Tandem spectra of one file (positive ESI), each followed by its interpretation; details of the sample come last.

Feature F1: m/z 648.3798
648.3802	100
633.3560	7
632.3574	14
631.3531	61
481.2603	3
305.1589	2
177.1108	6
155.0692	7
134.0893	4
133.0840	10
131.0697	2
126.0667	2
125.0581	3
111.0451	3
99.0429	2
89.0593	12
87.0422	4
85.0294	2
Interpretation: C28H58NO15+; most likely C28H54O15 as [M+NH4]+. No structure assigned. Confidence 0.92. Eluted at 3.1 min.
Fragment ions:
  89.0593 C4H9O2+
  155.0692 C8H11O3+
  631.3531 C28H55O15+ loss of NH3
  648.3802 precursor
Ranked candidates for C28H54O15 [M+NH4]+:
  OCCOCCOCCOCCOCCOCCOC1COC2C(OCCOCCOCCOCCOCCO)COC12 (in silico) (8%)
  O=C(O)CCCCC(=O)OCCOCCOCCOCCOCCOCCOCCOCCOCCOCCOCCO (5%)
  none of these (87%)

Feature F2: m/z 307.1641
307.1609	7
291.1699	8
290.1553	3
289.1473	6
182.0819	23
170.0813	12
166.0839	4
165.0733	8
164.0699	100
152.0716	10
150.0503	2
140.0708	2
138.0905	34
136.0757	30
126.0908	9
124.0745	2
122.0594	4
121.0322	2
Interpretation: Composition C16H23N2O4+; not identified further. Confidence 0.99. Eluted at 3.2 min.
Fragment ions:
  122.0594 C7H8NO+
  126.0908 C7H12NO+
  136.0757 C8H10NO+
  138.0905 C8H12NO+
  164.0699 C9H10NO2+
  170.0813 C8H12NO3+
  182.0819 C9H12NO3+

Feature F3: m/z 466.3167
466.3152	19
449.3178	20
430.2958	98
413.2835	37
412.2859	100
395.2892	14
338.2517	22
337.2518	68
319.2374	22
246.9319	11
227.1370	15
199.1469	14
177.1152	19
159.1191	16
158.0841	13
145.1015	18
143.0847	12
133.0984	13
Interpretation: Composition C26H44NO6+; not identified further. Confidence 0.99. Eluted at 4.4 min.
Fragment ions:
  143.0847 C11H11+
  145.1015 C11H13+
  199.1469 C15H19+
  337.2518 C24H33O+
  338.2517 C16H36NO6+
  412.2859 C26H38NO3+ loss of 3 H2O
  430.2958 C26H40NO4+ loss of 2 H2O
  466.3152 precursor

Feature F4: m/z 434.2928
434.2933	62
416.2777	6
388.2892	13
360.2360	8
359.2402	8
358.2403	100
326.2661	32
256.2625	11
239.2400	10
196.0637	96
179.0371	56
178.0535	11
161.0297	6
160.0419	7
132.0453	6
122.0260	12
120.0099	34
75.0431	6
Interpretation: C22H44NO5S+; most likely C22H43NO5S as [M+H]+. No structure assigned. Confidence 0.91. Eluted at 6.4 min.
Fragment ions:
  75.0431 C3H7O2+
  122.0260 C3H8NO2S+
  160.0419 C6H10NO2S+
  178.0535 C6H12NO3S+
  179.0371 C6H11O4S+
  196.0637 C6H14NO4S+
  256.2625 C16H34NO+
  358.2403 C19H36NO3S+ loss of C3H8O2
  388.2892 C21H42NO3S+ loss of CH2O2
  434.2933 precursor
Ranked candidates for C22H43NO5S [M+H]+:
  CCCCCCCCCCCCCCCC(=O)NC(CSCC(O)CO)C(=O)O (50%)
  CCCCCCCCCCCCCCCC(=O)NC(CSC(CO)CO)C(=O)O (9%)
  none of these (41%)

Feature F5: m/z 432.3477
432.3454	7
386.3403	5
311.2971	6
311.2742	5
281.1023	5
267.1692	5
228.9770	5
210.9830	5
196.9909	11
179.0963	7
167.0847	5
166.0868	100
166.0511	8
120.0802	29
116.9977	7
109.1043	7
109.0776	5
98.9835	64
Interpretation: Composition C27H46NO3+; not identified further. Confidence 0.99. Eluted at 8.1 min.
Fragment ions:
  120.0802 C8H10N+
  166.0868 C9H12NO2+
  167.0847 C13H11+
  311.2742 C23H35+
  386.3403 C26H44NO+ loss of CH2O2
  432.3454 precursor

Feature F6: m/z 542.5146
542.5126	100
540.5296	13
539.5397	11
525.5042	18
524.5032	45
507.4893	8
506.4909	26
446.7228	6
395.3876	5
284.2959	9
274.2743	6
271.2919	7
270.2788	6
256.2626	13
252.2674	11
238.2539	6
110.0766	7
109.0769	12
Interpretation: Composition C33H68NO4+; not identified further. Confidence 0.92. Eluted at 9.1 min.
Fragment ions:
  238.2539 C16H32N+
  252.2674 C17H34N+
  256.2626 C16H34NO+
  270.2788 C17H36NO+
  274.2743 C16H36NO2+
  284.2959 C18H38NO+
  395.3876 C26H51O2+
  506.4909 C33H64NO2+ loss of 2 H2O
  524.5032 C33H66NO3+ loss of H2O
  542.5126 precursor

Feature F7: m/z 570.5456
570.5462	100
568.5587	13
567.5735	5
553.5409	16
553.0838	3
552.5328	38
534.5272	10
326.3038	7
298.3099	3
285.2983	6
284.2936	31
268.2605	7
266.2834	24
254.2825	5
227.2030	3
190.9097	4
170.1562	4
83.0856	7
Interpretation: [M+H]+ of Cer 35:0;O3, C35H71NO4. Confidence 0.93. Eluted at 9.6 min.
Fragment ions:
  83.0856 C6H11+
  254.2825 C17H36N+
  266.2834 C18H36N+
  284.2936 C18H38NO+
  298.3099 C19H40NO+
  326.3038 C20H40NO2+
  552.5328 C35H70NO3+ loss of H2O
  570.5462 precursor

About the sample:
Organism: Homo sapiens
Mass spectrometer: maXis impact HD
Preparation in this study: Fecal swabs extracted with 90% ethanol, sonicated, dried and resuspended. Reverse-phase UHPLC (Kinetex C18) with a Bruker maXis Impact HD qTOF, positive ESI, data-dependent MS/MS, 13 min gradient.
Extract: 90% ethanol-water
Material: stool (fecal swab)
Method: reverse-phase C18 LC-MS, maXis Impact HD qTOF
Data set: American Gut Phase 1 - Metabolomics
Tags: human, stool, fecal, metabolome
